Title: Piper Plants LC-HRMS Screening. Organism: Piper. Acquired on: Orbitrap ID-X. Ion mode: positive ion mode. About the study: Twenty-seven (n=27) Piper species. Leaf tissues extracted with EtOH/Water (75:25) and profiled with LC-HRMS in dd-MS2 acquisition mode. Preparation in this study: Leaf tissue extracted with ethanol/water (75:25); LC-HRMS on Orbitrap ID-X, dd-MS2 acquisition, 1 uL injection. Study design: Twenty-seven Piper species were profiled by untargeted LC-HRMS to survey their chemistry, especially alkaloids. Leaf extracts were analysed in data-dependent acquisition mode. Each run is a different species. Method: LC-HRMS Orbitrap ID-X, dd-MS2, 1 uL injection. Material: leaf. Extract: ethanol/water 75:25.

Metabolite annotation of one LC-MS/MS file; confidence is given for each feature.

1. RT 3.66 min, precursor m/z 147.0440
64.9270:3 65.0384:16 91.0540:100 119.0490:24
Main product ions: 119.0490 C8H7O+, 91.0540 C7H7+, 65.0384 C5H5+. The ion is C9H7O2+. Confidence 1.00.

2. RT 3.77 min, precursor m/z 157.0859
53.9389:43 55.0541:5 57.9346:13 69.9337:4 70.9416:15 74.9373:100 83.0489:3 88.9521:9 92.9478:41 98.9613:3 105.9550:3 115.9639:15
Unassigned.

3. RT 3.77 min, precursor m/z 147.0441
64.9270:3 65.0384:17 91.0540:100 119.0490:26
Fragments: 119.0490 C8H7O+, 91.0540 C7H7+, 65.0384 C5H5+. The ion is C9H7O2+. Confidence 1.00.

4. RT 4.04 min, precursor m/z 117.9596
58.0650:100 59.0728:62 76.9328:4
No confident match or formula.

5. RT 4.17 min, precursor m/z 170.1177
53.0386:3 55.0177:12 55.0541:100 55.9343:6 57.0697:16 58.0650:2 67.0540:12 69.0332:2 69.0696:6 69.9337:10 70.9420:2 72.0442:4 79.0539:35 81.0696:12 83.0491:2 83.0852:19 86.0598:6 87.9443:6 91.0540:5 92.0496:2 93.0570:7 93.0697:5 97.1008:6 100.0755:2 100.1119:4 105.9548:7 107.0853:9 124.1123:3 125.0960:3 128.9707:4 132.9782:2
Assigned ions: 83.0852 C6H11+, 81.0696 C6H9+, 79.0539 C6H7+, 55.0541 C4H7+. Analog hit: Azelaic acid | O=C(O)CCCCCCCC(=O)O | [M+H-H2O]+ | delta -0.9840 | +HN -O. Ion formula C9H16NO2+. Likely change: O replaced by NH (such as acid to amide). The link is tentative.

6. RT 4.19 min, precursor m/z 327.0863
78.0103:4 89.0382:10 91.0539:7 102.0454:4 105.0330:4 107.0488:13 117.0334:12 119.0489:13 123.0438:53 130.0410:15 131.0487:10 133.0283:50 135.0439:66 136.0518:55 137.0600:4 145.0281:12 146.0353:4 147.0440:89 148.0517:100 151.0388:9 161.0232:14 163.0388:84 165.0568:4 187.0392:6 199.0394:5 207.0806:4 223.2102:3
Main product ions: 163.0388 C9H7O3+, 147.0440 C9H7O2+, 135.0439 C8H7O2+, 123.0438 C7H7O2+. Ion C18H15O6+, likely [M+H]+ of C18H14O6; structure open. Confidence 0.94.

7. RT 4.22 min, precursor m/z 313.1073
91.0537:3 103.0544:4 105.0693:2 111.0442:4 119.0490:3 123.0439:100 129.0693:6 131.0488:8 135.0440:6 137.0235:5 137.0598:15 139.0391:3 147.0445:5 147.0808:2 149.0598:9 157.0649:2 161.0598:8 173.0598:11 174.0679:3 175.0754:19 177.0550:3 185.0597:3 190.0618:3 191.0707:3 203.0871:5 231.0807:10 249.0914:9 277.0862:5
Main product ions: 231.0807 C17H11O+, 175.0754 C11H11O2+, 173.0598 C11H9O2+, 149.0598 C9H9O2+, 137.0598 C8H9O2+, 123.0439 C7H7O2+. Ion C18H17O5+, likely [M+H]+ of C18H16O5; structure open. Confidence 0.82.

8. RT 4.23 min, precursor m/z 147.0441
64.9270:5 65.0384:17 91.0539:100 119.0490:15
Peaks explained: 119.0490 C8H7O+, 91.0539 C7H7+, 65.0384 C5H5+. The ion is C9H7O2+. Confidence 1.00.

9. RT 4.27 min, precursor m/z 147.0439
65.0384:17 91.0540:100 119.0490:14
Fragments: 119.0490 C8H7O+, 91.0540 C7H7+, 65.0384 C5H5+. The ion is C9H7O2+. Confidence 1.00.

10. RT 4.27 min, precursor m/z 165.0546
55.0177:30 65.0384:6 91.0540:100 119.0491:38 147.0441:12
The ion is C9H9O3+. Class: Cinnamic acids and derivatives. Confidence 1.00.

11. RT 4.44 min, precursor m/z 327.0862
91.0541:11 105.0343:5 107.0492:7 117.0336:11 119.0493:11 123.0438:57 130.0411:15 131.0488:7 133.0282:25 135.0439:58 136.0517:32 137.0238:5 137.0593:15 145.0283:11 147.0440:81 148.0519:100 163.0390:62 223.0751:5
Peaks explained: 163.0390 C9H7O3+, 147.0440 C9H7O2+, 135.0439 C8H7O2+, 123.0438 C7H7O2+. Ion C18H15O6+, likely [M+H]+ of C18H14O6; structure open. Confidence 0.94.

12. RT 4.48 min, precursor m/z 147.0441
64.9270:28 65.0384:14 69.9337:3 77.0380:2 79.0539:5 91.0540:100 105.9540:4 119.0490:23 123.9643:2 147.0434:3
The ion is C9H7O2+. Confidence 1.00.
